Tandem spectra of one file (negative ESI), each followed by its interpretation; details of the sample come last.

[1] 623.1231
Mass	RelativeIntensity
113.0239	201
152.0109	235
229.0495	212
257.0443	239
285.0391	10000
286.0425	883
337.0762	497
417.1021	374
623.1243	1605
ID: C27H27O17-; most likely C27H28O17 as [M-H]-. No structure assigned. Likely class: Flavonoids. Retention 182 s. Energy setting: 30.
Assigned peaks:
  m/z 623.1243 C27H27O17- precursor
  m/z 337.0762 C12H17O11-
  m/z 285.0391 C15H9O6-

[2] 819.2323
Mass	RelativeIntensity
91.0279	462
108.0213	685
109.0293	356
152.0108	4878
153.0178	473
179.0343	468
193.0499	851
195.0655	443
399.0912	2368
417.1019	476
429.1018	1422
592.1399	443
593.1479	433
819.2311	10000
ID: C38H43O20-; most likely C38H44O20 as [M-H]-. No structure assigned. Retention 182 s. Energy setting: 30.
Assigned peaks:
  m/z 819.2311 C38H43O20- precursor
  m/z 593.1479 C27H29O15-
  m/z 429.1018 C18H21O12-
  m/z 417.1019 C17H21O12-
  m/z 399.0912 C17H19O11-
  m/z 195.0655 C10H11O4-
  m/z 193.0499 C10H9O4-
  m/z 179.0343 C9H7O4-
  m/z 153.0178 C7H5O4-
  m/z 152.0108 C7H4O4-•
  m/z 109.0293 C6H5O2-
  m/z 108.0213 C6H4O2-•
Possible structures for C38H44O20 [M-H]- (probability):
  COc1cc(C(O)C(CO)Oc2ccc(C=CC(=O)OCC3(O)COC(OC4C(Oc5ccc(O)c(C(=O)O)c5)OC(CO)C(O)C4O)C3O)cc2OC)ccc1O (in silico): 8%
  COc1cc(C=CC(=O)OCC2(O)COC(OC3C(Oc4ccc(O)c(C(=O)O)c4)OCC(O)C3O)C2O)ccc1OC(CO)C(O)c1cc(OC)c(O)c(OC)c1 (in silico): 4%
  none of these: 88%

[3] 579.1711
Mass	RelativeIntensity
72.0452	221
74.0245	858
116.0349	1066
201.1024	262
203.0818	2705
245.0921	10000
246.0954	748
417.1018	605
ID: The ion is C28H27N4O10-. Retention 182 s. Energy setting: 30.
Assigned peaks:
  m/z 245.0921 C13H13N2O3-
  m/z 203.0818 C11H11N2O2-
  m/z 116.0349 C4H6NO3-
  m/z 74.0245 C2H4NO2-
Possible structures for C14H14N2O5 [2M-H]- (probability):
  Malonyltryptophan, O=C(O)CC(=O)NC(Cc1c[nH]c2ccccc12)C(=O)O: 30%
  none of these: 70%

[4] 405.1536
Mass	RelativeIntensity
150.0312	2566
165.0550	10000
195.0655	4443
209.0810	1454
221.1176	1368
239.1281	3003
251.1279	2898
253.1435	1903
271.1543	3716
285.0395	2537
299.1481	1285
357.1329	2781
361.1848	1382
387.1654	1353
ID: C21H25O8-; most likely C21H26O8 as [M-H]-. No structure assigned. Retention 182 s. Energy setting: 30.
Assigned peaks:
  m/z 357.1329 C20H21O6- (loss of CH4O2)
  m/z 253.1435 C14H21O4-
  m/z 251.1279 C14H19O4-
  m/z 239.1281 C13H19O4-
  m/z 221.1176 C13H17O3-
  m/z 209.0810 C11H13O4-
  m/z 195.0655 C10H11O4-
  m/z 165.0550 C9H9O3-
  m/z 150.0312 C8H6O3-•
Possible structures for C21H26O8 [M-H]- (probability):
  COc1cc(C(O)C(CO)Oc2c(OC)cc(C=CCO)cc2OC)ccc1O: 49%
  none of these: 51%

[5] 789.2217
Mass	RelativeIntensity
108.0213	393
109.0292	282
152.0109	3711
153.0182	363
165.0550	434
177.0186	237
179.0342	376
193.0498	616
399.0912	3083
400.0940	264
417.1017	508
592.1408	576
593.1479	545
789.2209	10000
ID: C37H41O19-; most likely C37H42O19 as [M-H]-. No structure assigned. Likely class: Lignan glycosides. Retention 183 s. Energy setting: 30.
Assigned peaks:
  m/z 789.2209 C37H41O19- precursor
  m/z 593.1479 C27H29O15-
  m/z 592.1408 C27H28O15-•
  m/z 417.1017 C17H21O12-
  m/z 399.0912 C17H19O11-
  m/z 193.0498 C10H9O4-
  m/z 179.0342 C9H7O4-
  m/z 177.0186 C9H5O4-
  m/z 165.0550 C9H9O3-
  m/z 153.0182 C7H5O4-
  m/z 152.0109 C7H4O4-•
  m/z 109.0292 C6H5O2-
  m/z 108.0213 C6H4O2-•
Possible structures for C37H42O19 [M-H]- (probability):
  COc1cc(C(O)C(CO)Oc2ccc(C=CC(=O)OCC3(O)COC(OC4C(Oc5ccc(O)c(C(=O)O)c5)OCC(O)C4O)C3O)cc2OC)ccc1O: 47%
  COc1cc(C(O)C(CO)Oc2ccc(C=CC(=O)OCC3(O)COC(OC4C(Oc5ccc(C(=O)O)c(O)c5)OCC(O)C4O)C3O)cc2OC)ccc1O: 4%
  none of these: 49%

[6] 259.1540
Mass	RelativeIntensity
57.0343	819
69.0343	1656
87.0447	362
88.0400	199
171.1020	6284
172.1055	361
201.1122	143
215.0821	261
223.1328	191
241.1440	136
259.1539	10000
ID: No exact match. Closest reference: FA 18:2;O3 ([M-H]- 327.2177), shifted by -68.0626 (-C5H8). (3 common, 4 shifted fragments) That gives C13H24O5 ([M-H]-). Treat the relationship as a lead only. Retention 183 s. Energy setting: 30.
Assigned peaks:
  m/z 259.1539 C13H23O5- precursor
  m/z 241.1440 C13H21O4- (loss of H2O)
  m/z 223.1328 C13H19O3- (loss of 2 H2O)
  m/z 201.1122 C10H17O4- (loss of C3H6O)
  m/z 171.1020 C9H15O3- (loss of C4H8O2)
  m/z 87.0447 C4H7O2-
  m/z 69.0343 C4H5O-
  m/z 57.0343 C3H5O-

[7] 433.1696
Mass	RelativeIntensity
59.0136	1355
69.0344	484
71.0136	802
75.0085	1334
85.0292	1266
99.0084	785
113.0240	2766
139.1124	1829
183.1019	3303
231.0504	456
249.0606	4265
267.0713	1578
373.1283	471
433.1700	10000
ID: The ion is C19H29O11-. Retention 183 s. Energy setting: 30.
Assigned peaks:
  m/z 433.1700 C19H29O11- precursor
  m/z 267.0713 C9H15O9-
  m/z 249.0606 C9H13O8-
  m/z 231.0504 C9H11O7-
  m/z 183.1019 C10H15O3-
  m/z 139.1124 C9H15O-
  m/z 113.0240 C5H5O3-
  m/z 99.0084 C4H3O3-
  m/z 85.0292 C4H5O2-
  m/z 75.0085 C2H3O3-
  m/z 71.0136 C3H3O2-
  m/z 69.0344 C4H5O-
  m/z 59.0136 C2H3O2-

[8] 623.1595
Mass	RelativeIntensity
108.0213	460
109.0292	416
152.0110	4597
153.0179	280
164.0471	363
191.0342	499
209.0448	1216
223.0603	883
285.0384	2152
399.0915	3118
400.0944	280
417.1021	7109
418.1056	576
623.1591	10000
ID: C28H31O16-; most likely C28H32O16 as [M-H]-. No structure assigned. Likely class: Organooxygen compounds. Retention 184 s. Energy setting: 30.
Assigned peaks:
  m/z 623.1591 C28H31O16- precursor
  m/z 417.1021 C17H21O12-
  m/z 399.0915 C17H19O11-
  m/z 285.0384 C15H9O6-
  m/z 223.0603 C11H11O5-
  m/z 209.0448 C10H9O5-
  m/z 191.0342 C10H7O4-
  m/z 152.0110 C7H4O4-•
  m/z 109.0292 C6H5O2-
Possible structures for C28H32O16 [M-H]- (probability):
  COc1cc(C=CC(=O)OCC2(O)COC(OC3C(Oc4ccc(O)c(C(=O)O)c4)OCC(O)C3O)C2O)cc(OC)c1O (in silico): 14%
  none of these: 86%

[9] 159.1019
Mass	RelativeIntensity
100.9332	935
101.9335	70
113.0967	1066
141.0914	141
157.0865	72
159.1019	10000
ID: The ion is C8H15O3-. Retention 184 s. Energy setting: 30.
Assigned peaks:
  m/z 159.1019 C8H15O3- precursor
  m/z 141.0914 C8H13O2- (loss of H2O)
  m/z 113.0967 C7H13O- (loss of CH2O2)

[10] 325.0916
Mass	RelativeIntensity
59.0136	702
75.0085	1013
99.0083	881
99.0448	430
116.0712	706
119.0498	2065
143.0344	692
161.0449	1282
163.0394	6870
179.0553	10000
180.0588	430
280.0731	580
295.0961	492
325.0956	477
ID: C15H17O8-; most likely C15H18O8 as [M-H]-. No structure assigned. Retention 184 s. Energy setting: 30.
Assigned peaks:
  m/z 179.0553 C6H11O6-
  m/z 163.0394 C9H7O3-
  m/z 161.0449 C6H9O5-
  m/z 143.0344 C6H7O4-
  m/z 119.0498 C8H7O-
  m/z 99.0448 C5H7O2-
  m/z 99.0083 C4H3O3-
  m/z 75.0085 C2H3O3-
  m/z 59.0136 C2H3O2-

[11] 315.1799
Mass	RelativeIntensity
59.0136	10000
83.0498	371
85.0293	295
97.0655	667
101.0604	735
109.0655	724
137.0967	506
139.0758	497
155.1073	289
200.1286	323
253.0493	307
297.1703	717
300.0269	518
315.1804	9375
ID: C16H27O6-; most likely C16H28O6 as [M-H]-. No structure assigned. Retention 184 s. Energy setting: 30.
Assigned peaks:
  m/z 315.1804 C16H27O6- precursor
  m/z 297.1703 C16H25O5- (loss of H2O)
  m/z 139.0758 C8H11O2-
  m/z 137.0967 C9H13O-
  m/z 109.0655 C7H9O-
  m/z 101.0604 C5H9O2-
  m/z 97.0655 C6H9O-
  m/z 59.0136 C2H3O2-

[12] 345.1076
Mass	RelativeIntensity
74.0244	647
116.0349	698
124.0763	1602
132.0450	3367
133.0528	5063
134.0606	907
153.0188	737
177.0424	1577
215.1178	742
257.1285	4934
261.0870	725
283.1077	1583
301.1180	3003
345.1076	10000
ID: C17H17N2O6-; most likely C17H18N2O6 as [M-H]-. No structure assigned. Retention 185 s. Energy setting: 30.
Assigned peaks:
  m/z 345.1076 C17H17N2O6- precursor
  m/z 301.1180 C16H17N2O4- (loss of CO2)
  m/z 283.1077 C16H15N2O3- (loss of CH2O3)
  m/z 261.0870 C13H13N2O4- (loss of C4H4O2)
  m/z 257.1285 C15H17N2O2- (loss of C2O4)
  m/z 215.1178 C13H15N2O-
  m/z 177.0424 C9H7NO3-•
  m/z 153.0188 C7H5O4-
  m/z 134.0606 C8H8NO-
  m/z 133.0528 C8H7NO-•
  m/z 132.0450 C8H6NO-
  m/z 124.0763 C7H10NO-
  m/z 116.0349 C4H6NO3-
  m/z 74.0244 C2H4NO2-

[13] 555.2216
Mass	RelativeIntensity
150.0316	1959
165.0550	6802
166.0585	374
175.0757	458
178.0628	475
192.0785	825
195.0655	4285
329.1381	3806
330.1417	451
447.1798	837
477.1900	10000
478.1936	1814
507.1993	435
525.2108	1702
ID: C30H35O10-; most likely C30H36O10 as [M-H]-. No structure assigned. Retention 185 s. Energy setting: 30.
Assigned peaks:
  m/z 525.2108 C29H33O9- (loss of CH2O)
  m/z 507.1993 C29H31O8- (loss of CH4O2)
  m/z 477.1900 C28H29O7- (loss of C2H6O3)
  m/z 447.1798 C27H27O6-
  m/z 329.1381 C19H21O5-
  m/z 195.0655 C10H11O4-
  m/z 175.0757 C11H11O2-
  m/z 165.0550 C9H9O3-
  m/z 150.0316 C8H6O3-•
Possible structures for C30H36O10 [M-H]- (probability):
  COc1cc(C(O)C(CO)Oc2ccc(CC3COC(c4ccc(O)c(OC)c4)C3CO)cc2OC)ccc1O: 9%
  COc1cc(CC2COC(c3ccc(OC(CO)C(O)c4ccc(O)c(OC)c4)c(OC)c3)C2CO)ccc1O: 7%
  none of these: 84%

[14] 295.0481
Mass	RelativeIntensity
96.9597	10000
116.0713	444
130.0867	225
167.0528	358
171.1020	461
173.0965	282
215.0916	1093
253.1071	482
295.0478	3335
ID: C10H15O8S-; most likely C10H16O8S as [M-H]-. No structure assigned. Retention 185 s. Energy setting: 30.
Assigned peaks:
  m/z 295.0478 C10H15O8S- precursor
  m/z 215.0916 C10H15O5- (loss of SO3)
  m/z 171.1020 C9H15O3-
  m/z 96.9597 HO4S-

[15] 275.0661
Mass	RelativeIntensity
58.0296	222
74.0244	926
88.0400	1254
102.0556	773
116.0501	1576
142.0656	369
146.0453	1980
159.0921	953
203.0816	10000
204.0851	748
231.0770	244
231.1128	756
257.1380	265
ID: C13H11N2O5-; most likely C13H12N2O5 as [M-H]-. No structure assigned. Likely class: Carboxylic acids and derivatives. Retention 185 s. Energy setting: 30.
Assigned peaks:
  m/z 203.0816 C11H11N2O2- (loss of C2O3)
  m/z 159.0921 C10H11N2-
  m/z 116.0501 C8H6N-
  m/z 88.0400 C3H6NO2-
  m/z 74.0244 C2H4NO2-
Possible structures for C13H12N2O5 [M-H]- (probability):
  O=C(O)C(=O)NC(Cc1c[nH]c2ccccc12)C(=O)O (in silico): 19%
  none of these: 81%

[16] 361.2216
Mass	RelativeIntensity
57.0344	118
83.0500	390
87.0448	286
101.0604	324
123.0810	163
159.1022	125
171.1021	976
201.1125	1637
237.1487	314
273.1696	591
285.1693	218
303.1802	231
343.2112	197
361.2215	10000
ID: C18H33O7-; most likely C18H34O7 as [M-H]-. No structure assigned. Retention 186 s. Energy setting: 30.
Assigned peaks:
  m/z 361.2215 C18H33O7- precursor
  m/z 343.2112 C18H31O6- (loss of H2O)
  m/z 303.1802 C15H27O6- (loss of C3H6O)
  m/z 285.1693 C15H25O5- (loss of C3H8O2)
  m/z 273.1696 C14H25O5- (loss of C4H8O2)
  m/z 201.1125 C10H17O4-
  m/z 171.1021 C9H15O3-
  m/z 159.1022 C8H15O3-
  m/z 123.0810 C8H11O-
  m/z 101.0604 C5H9O2-
  m/z 87.0448 C4H7O2-
  m/z 83.0500 C5H7O-
  m/z 57.0344 C3H5O-

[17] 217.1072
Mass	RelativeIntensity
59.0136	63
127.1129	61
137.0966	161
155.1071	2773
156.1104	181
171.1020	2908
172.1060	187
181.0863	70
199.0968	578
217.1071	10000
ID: The ion is C10H17O5-. Retention 187 s. Energy setting: 30.
Assigned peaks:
  m/z 217.1071 C10H17O5- precursor
  m/z 199.0968 C10H15O4- (loss of H2O)
  m/z 171.1020 C9H15O3- (loss of CH2O2)
  m/z 155.1071 C9H15O2- (loss of CH2O3)
  m/z 137.0966 C9H13O- (loss of CH4O4)

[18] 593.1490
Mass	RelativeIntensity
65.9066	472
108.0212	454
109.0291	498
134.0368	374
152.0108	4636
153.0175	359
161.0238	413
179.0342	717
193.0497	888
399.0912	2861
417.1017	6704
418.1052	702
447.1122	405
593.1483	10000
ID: C27H29O15-; most likely C27H30O15 as [M-H]-. No structure assigned. Likely class: Organooxygen compounds. Retention 187 s. Energy setting: 30.
Assigned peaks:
  m/z 593.1483 C27H29O15- precursor
  m/z 447.1122 C18H23O13-
  m/z 417.1017 C17H21O12-
  m/z 399.0912 C17H19O11-
  m/z 193.0497 C10H9O4-
  m/z 179.0342 C9H7O4-
  m/z 161.0238 C9H5O3-
  m/z 152.0108 C7H4O4-•
  m/z 109.0291 C6H5O2-
Possible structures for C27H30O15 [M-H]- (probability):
  COc1cc(C=CC(=O)OCC2(O)COC(OC3C(Oc4ccc(O)c(C(=O)O)c4)OCC(O)C3O)C2O)ccc1O (in silico): 10%
  none of these: 90%

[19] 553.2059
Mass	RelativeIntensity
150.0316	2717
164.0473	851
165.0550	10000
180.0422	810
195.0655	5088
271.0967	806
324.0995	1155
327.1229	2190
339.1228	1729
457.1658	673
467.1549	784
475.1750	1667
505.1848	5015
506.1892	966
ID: C30H33O10-; most likely C30H34O10 as [M-H]-. No structure assigned. Retention 187 s. Energy setting: 30.
Assigned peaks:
  m/z 505.1848 C29H29O8- (loss of CH4O2)
  m/z 475.1750 C28H27O7- (loss of C2H6O3)
  m/z 339.1228 C20H19O5-
  m/z 327.1229 C19H19O5-
  m/z 324.0995 C19H16O5-•
  m/z 271.0967 C16H15O4-
  m/z 195.0655 C10H11O4-
  m/z 165.0550 C9H9O3-
  m/z 150.0316 C8H6O3-•
Possible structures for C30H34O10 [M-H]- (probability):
  COc1cc(C(O)C(CO)Oc2ccc(C3Oc4c(OC)cc(C=CCO)cc4C3CO)cc2OC)ccc1O: 38%
  COc1cc(CC2(O)COC(c3cc4c(c(OC)c3)OC(CO)(c3ccc(O)c(OC)c3)C4)C2CO)ccc1O: 4%
  Lappaol E, COc1cc(CC2C(=O)OCC2Cc2ccc(OC(CO)C(O)c3ccc(O)c(OC)c3)c(OC)c2)ccc1O: 4%
  none of these: 54%

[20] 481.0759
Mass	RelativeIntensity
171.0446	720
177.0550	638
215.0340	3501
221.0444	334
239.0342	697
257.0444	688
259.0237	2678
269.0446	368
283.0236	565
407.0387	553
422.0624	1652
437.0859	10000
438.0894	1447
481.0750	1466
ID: C24H17O11-; most likely C24H18O11 as [M-H]-. No structure assigned. Retention 187 s. Energy setting: 30.
Assigned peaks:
  m/z 481.0750 C24H17O11- precursor
  m/z 437.0859 C23H17O9- (loss of CO2)
  m/z 422.0624 C22H14O9-•
  m/z 407.0387 C21H11O9- (loss of C3H6O2)
  m/z 259.0237 C13H7O6-
  m/z 257.0444 C14H9O5-
  m/z 215.0340 C12H7O4-
  m/z 177.0550 C10H9O3-
  m/z 171.0446 C11H7O2-

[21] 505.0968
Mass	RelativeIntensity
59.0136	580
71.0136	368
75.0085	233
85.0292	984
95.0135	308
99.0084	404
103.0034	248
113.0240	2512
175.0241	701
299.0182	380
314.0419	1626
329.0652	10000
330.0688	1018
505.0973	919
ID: The ion is C23H21O13-. Likely class: Flavonoids. Retention 188 s. Energy setting: 30.
Assigned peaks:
  m/z 505.0973 C23H21O13- precursor
  m/z 329.0652 C17H13O7-
  m/z 314.0419 C16H10O7-•
  m/z 175.0241 C6H7O6-
  m/z 113.0240 C5H5O3-
  m/z 99.0084 C4H3O3-
  m/z 85.0292 C4H5O2-
  m/z 59.0136 C2H3O2-

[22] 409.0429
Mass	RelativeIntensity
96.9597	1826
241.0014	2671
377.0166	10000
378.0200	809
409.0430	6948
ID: C14H17O12S-; most likely C14H18O12S as [M-H]-. No structure assigned. Retention 188 s. Energy setting: 30.
Assigned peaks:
  m/z 409.0430 C14H17O12S- precursor
  m/z 377.0166 C13H13O11S- (loss of CH4O)
  m/z 241.0014 C6H9O8S-
  m/z 96.9597 HO4S-
Possible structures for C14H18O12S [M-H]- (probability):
  COC(=O)c1cc(OC2OC(COS(=O)(=O)O)C(O)C(O)C2O)ccc1O (in silico): 15%
  COC(=O)c1cc(OC2OC(CO)C(OS(=O)(=O)O)C(O)C2O)ccc1O (in silico): 5%
  none of these: 80%

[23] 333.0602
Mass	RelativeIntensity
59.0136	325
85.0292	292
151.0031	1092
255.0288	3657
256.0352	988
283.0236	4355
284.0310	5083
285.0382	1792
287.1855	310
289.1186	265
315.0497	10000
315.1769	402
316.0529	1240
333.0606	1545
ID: C16H13O8-; most likely C16H14O8 as [M-H]-. No structure assigned. Retention 188 s. Energy setting: 30.
Assigned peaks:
  m/z 333.0606 C16H13O8- precursor
  m/z 315.0497 C16H11O7- (loss of H2O)
  m/z 284.0310 C15H8O6-•
Possible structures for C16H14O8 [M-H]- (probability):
  COC1(c2ccc(O)cc2)Oc2cc(O)cc(O)c2C(=O)C1(O)O: 12%
  COC1(O)C(=O)c2c(O)cc(O)cc2OC1(O)c1ccc(O)cc1 (in silico): 7%
  COC1(O)C(=O)c2c(O)cc(O)cc2OC1c1ccc(O)c(O)c1: 3%
  COC(c1ccc(O)c(O)c1)C1(O)Oc2cc(O)cc(O)c2C1=O (in silico): 3%
  none of these: 75%

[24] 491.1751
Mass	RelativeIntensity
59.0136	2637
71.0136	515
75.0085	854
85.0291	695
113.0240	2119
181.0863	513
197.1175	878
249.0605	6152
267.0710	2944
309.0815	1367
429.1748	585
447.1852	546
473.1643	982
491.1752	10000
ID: C21H31O13-; most likely C21H32O13 as [M-H]-. No structure assigned. Retention 188 s. Energy setting: 30.
Assigned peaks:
  m/z 491.1752 C21H31O13- precursor
  m/z 473.1643 C21H29O12- (loss of H2O)
  m/z 447.1852 C20H31O11- (loss of CO2)
  m/z 429.1748 C20H29O10- (loss of CH2O3)
  m/z 309.0815 C11H17O10-
  m/z 267.0710 C9H15O9-
  m/z 249.0605 C9H13O8-
  m/z 197.1175 C11H17O3-
  m/z 181.0863 C10H13O3-
  m/z 113.0240 C5H5O3-
  m/z 85.0291 C4H5O2-
  m/z 75.0085 C2H3O3-
  m/z 71.0136 C3H3O2-
  m/z 59.0136 C2H3O2-

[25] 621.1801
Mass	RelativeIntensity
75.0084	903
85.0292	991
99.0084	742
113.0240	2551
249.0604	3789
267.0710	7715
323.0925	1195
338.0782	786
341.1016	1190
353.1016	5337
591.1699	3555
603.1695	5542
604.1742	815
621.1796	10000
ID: The ion is C29H33O15-. Retention 188 s. Energy setting: 30.
Assigned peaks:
  m/z 621.1796 C29H33O15- precursor
  m/z 603.1695 C29H31O14- (loss of H2O)
  m/z 591.1699 C28H31O14- (loss of CH2O)
  m/z 353.1016 C20H17O6-
  m/z 341.1016 C19H17O6-
  m/z 338.0782 C19H14O6-•
  m/z 267.0710 C9H15O9-
  m/z 249.0604 C9H13O8-
  m/z 113.0240 C5H5O3-
  m/z 99.0084 C4H3O3-
  m/z 85.0292 C4H5O2-
  m/z 75.0084 C2H3O3-

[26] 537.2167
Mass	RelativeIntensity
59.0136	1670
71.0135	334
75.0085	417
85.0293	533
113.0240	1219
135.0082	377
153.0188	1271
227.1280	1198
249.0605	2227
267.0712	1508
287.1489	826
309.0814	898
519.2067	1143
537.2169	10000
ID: The ion is C23H37O14-. Retention 188 s. Energy setting: 30.
Assigned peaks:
  m/z 537.2169 C23H37O14- precursor
  m/z 519.2067 C23H35O13- (loss of H2O)
  m/z 309.0814 C11H17O10-
  m/z 287.1489 C14H23O6-
  m/z 267.0712 C9H15O9-
  m/z 249.0605 C9H13O8-
  m/z 227.1280 C12H19O4-
  m/z 153.0188 C7H5O4-
  m/z 113.0240 C5H5O3-
  m/z 85.0293 C4H5O2-
  m/z 75.0085 C2H3O3-
  m/z 71.0135 C3H3O2-
  m/z 59.0136 C2H3O2-

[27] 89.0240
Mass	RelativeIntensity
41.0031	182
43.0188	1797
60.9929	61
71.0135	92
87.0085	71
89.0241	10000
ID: The ion is C3H5O3-. Retention 189 s. Energy setting: 30.
Assigned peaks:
  m/z 89.0241 C3H5O3- precursor
  m/z 71.0135 C3H3O2- (loss of H2O)
  m/z 43.0188 C2H3O- (loss of CH2O2)
  m/z 41.0031 C2HO- (loss of CH4O2)

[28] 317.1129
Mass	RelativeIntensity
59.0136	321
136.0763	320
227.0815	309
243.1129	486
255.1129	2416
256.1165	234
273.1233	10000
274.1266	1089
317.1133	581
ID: C16H17N2O5-; most likely C16H18N2O5 as [M-H]-. No structure assigned. Retention 189 s. Energy setting: 30.
Assigned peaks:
  m/z 317.1133 C16H17N2O5- precursor
  m/z 273.1233 C15H17N2O3- (loss of CO2)
  m/z 255.1129 C15H15N2O2- (loss of CH2O3)
  m/z 243.1129 C14H15N2O2- (loss of C2H2O3)

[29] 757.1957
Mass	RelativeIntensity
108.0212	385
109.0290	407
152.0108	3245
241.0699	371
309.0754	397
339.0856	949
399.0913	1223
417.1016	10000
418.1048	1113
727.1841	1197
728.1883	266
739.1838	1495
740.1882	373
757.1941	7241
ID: Formula only (level 4): C36H38O18, [M-H]-. Retention 189 s. Energy setting: 30.
Assigned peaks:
  m/z 757.1941 C36H37O18- precursor
  m/z 739.1838 C36H35O17- (loss of H2O)
  m/z 727.1841 C35H35O17- (loss of CH2O)
  m/z 417.1016 C17H21O12-
  m/z 399.0913 C17H19O11-
  m/z 339.0856 C19H15O6-
  m/z 152.0108 C7H4O4-•
  m/z 109.0290 C6H5O2-

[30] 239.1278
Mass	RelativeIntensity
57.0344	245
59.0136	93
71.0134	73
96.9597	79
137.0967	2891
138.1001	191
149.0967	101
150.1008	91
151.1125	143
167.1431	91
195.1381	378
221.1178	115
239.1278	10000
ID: The ion is C13H19O4-. Retention 189 s. Energy setting: 30.
Assigned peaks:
  m/z 239.1278 C13H19O4- precursor
  m/z 195.1381 C12H19O2- (loss of CO2)
  m/z 151.1125 C10H15O- (loss of C3H4O3)
  m/z 137.0967 C9H13O-
  m/z 57.0344 C3H5O-

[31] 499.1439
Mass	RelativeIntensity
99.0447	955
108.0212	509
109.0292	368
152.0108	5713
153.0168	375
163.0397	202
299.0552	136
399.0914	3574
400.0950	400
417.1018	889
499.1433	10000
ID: C22H27O13-; most likely C22H28O13 as [M-H]-. No structure assigned. Likely class: Organooxygen compounds. Retention 189 s. Energy setting: 30.
Assigned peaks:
  m/z 499.1433 C22H27O13- precursor
  m/z 417.1018 C17H21O12- (loss of C5H6O)
  m/z 399.0914 C17H19O11-
  m/z 152.0108 C7H4O4-•
  m/z 109.0292 C6H5O2-
  m/z 99.0447 C5H7O2-
Possible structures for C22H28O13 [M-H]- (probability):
  CC=C(C)C(=O)OCC1(O)COC(OC2C(Oc3ccc(O)c(C(=O)O)c3)OCC(O)C2O)C1O (in silico): 8%
  CC(C)=CC(=O)OCC1(O)COC(OC2C(Oc3ccc(O)c(C(=O)O)c3)OCC(O)C2O)C1O (in silico): 4%
  none of these: 88%

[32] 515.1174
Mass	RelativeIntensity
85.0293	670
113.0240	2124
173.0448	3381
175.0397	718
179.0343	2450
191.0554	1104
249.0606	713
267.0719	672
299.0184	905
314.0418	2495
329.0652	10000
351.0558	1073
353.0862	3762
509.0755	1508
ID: [M-H]- of C25H24O12: Isochlorogenic acid A, O=C(C=Cc1ccc(O)c(O)c1)OC1CC(O)(C(=O)O)CC(OC(=O)C=Cc2ccc(O)c(O)c2)C1O, or an isomer much like it. Retention 189 s. Energy setting: 30.
Assigned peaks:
  m/z 353.0862 C16H17O9-
  m/z 351.0558 C12H15O12-
  m/z 329.0652 C17H13O7-
  m/z 314.0418 C16H10O7-•
  m/z 267.0719 C9H15O9-
  m/z 249.0606 C9H13O8-
  m/z 191.0554 C7H11O6-
  m/z 179.0343 C9H7O4-
  m/z 175.0397 C10H7O3-
  m/z 173.0448 C7H9O5-
  m/z 113.0240 C5H5O3-
  m/z 85.0293 C4H5O2-
Possible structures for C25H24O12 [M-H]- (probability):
  Isochlorogenic acid A, O=C(C=Cc1ccc(O)c(O)c1)OC1CC(O)(C(=O)O)CC(OC(=O)C=Cc2ccc(O)c(O)c2)C1O: 14%
  Cynarin, O=C(C=Cc1ccc(O)c(O)c1)OC1CC(OC(=O)C=Cc2ccc(O)c(O)c2)(C(=O)O)CC(O)C1O: 11%
  O=C(C=Cc1ccc(O)c(O)c1)OC1CC(OC(=O)C=Cc2ccc(O)c(O)c2)C(O)C(O)(C(=O)O)C1: 5%
  none of these: 70%

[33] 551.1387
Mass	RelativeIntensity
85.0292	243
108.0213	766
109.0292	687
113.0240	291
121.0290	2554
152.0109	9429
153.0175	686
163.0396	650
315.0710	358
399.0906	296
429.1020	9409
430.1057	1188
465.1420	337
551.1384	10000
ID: The ion is C25H27O14-. Retention 190 s. Energy setting: 30.
Assigned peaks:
  m/z 551.1384 C25H27O14- precursor
  m/z 429.1020 C18H21O12-
  m/z 163.0396 C9H7O3-
  m/z 152.0109 C7H4O4-•
  m/z 121.0290 C7H5O2-
  m/z 109.0292 C6H5O2-

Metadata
Species: Medicago sativa (alfalfa silage)
Acquired on: Thermo Orbitrap Exploris 120
Study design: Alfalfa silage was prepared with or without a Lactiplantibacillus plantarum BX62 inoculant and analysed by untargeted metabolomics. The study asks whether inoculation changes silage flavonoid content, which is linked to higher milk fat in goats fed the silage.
This injection: method: negative mode; material: alfalfa silage; treatment: Lactiplantibacillus plantarum BX62 inoculation; sample source: BX62 Silage; factor: BX62 inoculation
Study: Silage-derived flavonoids reprogram rumen microbiota to improve milk fat synthesis via rumen-mammary gland axis
